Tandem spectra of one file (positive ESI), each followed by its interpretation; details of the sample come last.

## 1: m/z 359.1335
[55.0554, 134] = C4H7+, [57.0346, 216] = C3H5O+, [71.0501, 218] = C4H7O+, [73.0658, 1000] = C4H9O+, [85.0292, 142] = C4H5O2+, [86.0973, 189], [87.0448, 321] = C4H7O2+, [99.0448, 368] = C5H7O2+, [101.0242, 256] = C4H5O3+, [101.0605, 833] = C5H9O2+, [103.0396, 268] = C4H7O3+, [111.0445, 216] = C6H7O2+, [115.0393, 520] = C5H7O3+, [115.0759, 598] = C6H11O2+, [117.0552, 239] = C5H9O3+, [121.0653, 834] = C8H9O+, [127.0762, 185] = C7H11O2+, [129.0553, 247] = C6H9O3+, [139.0762, 132] = C8H11O2+, [143.0341, 171] = C6H7O4+, [143.0707, 907], [145.0499, 591] = C6H9O4+, [155.0702, 249] = C8H11O3+, [157.0484, 118], [171.0654, 271] = C8H11O4+ (loss of C8H12O5), [173.0812, 226] = C8H13O4+ (loss of C8H10O5), [175.0599, 119] = C7H11O5+ (loss of C9H12O4), [181.0862, 248] = C10H13O3+ (loss of C6H10O6), [189.0763, 121] = C8H13O5+ (loss of C8H10O4), [199.0602, 223] = C9H11O5+ (loss of C7H12O4), [261.1338, 140] = C12H21O6+ (loss of C4H2O3), [285.0582, 140], [341.1218, 129], [357.1140, 188], [357.1521, 619], [359.1292, 298]
Assignment: Level 4: C16H23O9+. tR 4.2 min.

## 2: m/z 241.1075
[57.0346, 34], [69.0710, 18], [70.0661, 16], [71.0501, 47] = C4H7O+ (loss of C8H10O4), [73.0658, 41] = C4H9O+ (loss of C8H8O4), [83.0499, 50] = C5H7O+ (loss of C7H10O4), [84.9606, 20], [86.0972, 26], [89.0604, 14], [97.0655, 15], [99.0449, 39], [101.0604, 45] = C5H9O2+ (loss of C7H8O3), [107.0862, 23], [109.0289, 65] = C6H5O2+ (loss of C6H12O3), [111.0056, 15], [111.0810, 18], [113.0602, 25], [115.0758, 62] = C6H11O2+ (loss of C6H6O3), [131.0343, 118] = C5H7O4+ (loss of C7H10O), [135.0809, 217] = C9H11O+ (loss of C3H6O4), [136.0842, 19], [139.0757, 372] = C8H11O2+ (loss of C4H6O3), [140.0793, 35], [143.0704, 25], [145.0500, 26], [162.9739, 25], [163.0755, 134] = C10H11O2+ (loss of C2H6O3), [164.0788, 19], [169.0494, 17], [173.0449, 74] = C7H9O5+ (loss of C5H8), [173.0808, 49] = C8H13O4+ (loss of C4H4O), [180.9847, 46], [181.0862, 1000] = C10H13O3+ (loss of C2H4O2), [182.0898, 116], [239.0802, 15], [241.1045, 20]
Assignment: Best ion formula, uncertain: C12H17O5+. tR 4.3 min.

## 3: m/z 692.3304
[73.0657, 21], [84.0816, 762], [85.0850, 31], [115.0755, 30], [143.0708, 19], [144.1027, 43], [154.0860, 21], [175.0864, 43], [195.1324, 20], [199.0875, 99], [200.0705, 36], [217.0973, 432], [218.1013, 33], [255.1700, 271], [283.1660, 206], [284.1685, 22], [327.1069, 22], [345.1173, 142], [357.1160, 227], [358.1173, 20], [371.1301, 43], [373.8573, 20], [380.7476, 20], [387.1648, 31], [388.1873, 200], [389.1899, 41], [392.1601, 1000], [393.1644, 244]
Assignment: No confident match or formula. tR 4.4 min.

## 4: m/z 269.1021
[73.0658, 125] = C4H9O+ (loss of C9H8O5), [83.0499, 70] = C5H7O+ (loss of C8H10O5), [86.0972, 35], [93.0705, 34], [95.0863, 43] = C7H11+ (loss of C6H6O6), [101.0605, 78] = C5H9O2+ (loss of C8H8O4), [107.0862, 36], [109.0289, 263] = C6H5O2+ (loss of C7H12O4), [111.0057, 78], [111.0444, 105] = C6H7O2+ (loss of C7H10O4), [111.0810, 42] = C7H11O+ (loss of C6H6O5), [115.0758, 36], [121.0289, 59] = C7H5O2+ (loss of C6H12O4), [129.0550, 113] = C6H9O3+ (loss of C7H8O3), [135.0808, 294] = C9H11O+ (loss of C4H6O5), [136.0623, 54], [136.0841, 34], [139.0757, 1000] = C8H11O2+ (loss of C5H6O4), [140.0791, 93], [143.0341, 37], [143.0706, 140], [151.1119, 92] = C10H15O+ (loss of C3H2O5), [155.0139, 90], [155.0703, 214] = C8H11O3+ (loss of C5H6O3), [163.0755, 100] = C10H11O2+ (loss of C3H6O4), [171.0651, 34], [173.0249, 51], [180.0656, 78], [181.0862, 933] = C10H13O3+ (loss of C3H4O3), [182.0898, 116], [183.0635, 55], [197.0807, 49] = C10H13O4+ (loss of C3H4O2), [227.1394, 46], [251.0899, 34], [253.0686, 46], [269.0994, 75]
Assignment: Best ion formula, uncertain: C13H17O6+. tR 4.4 min.

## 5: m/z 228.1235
[57.0711, 16], [69.0345, 34], [69.0709, 104] = C5H9+ (loss of C6H9NO4), [71.0501, 20], [73.0658, 118] = C4H9O+ (loss of C7H9NO3), [83.0500, 16], [83.0864, 36], [85.0292, 22], [85.0657, 20], [86.0609, 1000] = C4H8NO+ (loss of C7H10O3), [86.0972, 197] = C5H12N+ (loss of C6H6O4), [87.0449, 73] = C4H7O2+ (loss of C7H11NO2), [87.0641, 45], [101.0240, 84] = C4H5O3+ (loss of C7H13NO), [101.0604, 209] = C5H9O2+ (loss of C6H9NO2), [111.0446, 19], [113.0602, 26], [114.0555, 31], [114.9831, 37], [115.0394, 18], [115.0758, 56] = C6H11O2+ (loss of C5H7NO2), [127.0396, 16], [129.0552, 79] = C6H9O3+ (loss of C5H9NO), [131.9957, 16], [138.0553, 36], [141.0914, 73] = C8H13O2+ (loss of C3H5NO2), [143.0706, 123], [153.0548, 55] = C8H9O3+ (loss of C3H9NO), [155.0703, 18], [156.0655, 20], [163.9405, 28], [169.0860, 99] = C9H13O3+ (loss of C2H5NO), [181.1340, 26], [181.9512, 24], [199.1447, 23], [204.9655, 31]
Assignment: Ion C11H18NO4+, likely [M+H]+ of C11H17NO4; structure open. tR 4.5 min.

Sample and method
Species: Fusarium fujikuroi
Acquired on: Q Exactive
Study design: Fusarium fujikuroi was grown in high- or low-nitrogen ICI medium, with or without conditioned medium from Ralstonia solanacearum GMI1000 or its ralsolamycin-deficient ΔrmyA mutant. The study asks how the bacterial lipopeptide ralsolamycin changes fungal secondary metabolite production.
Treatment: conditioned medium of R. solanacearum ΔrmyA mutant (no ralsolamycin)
Medium: high-nitrogen ICI medium (60 mM NH4NO3)
Material: culture extract
Study: Fusarium
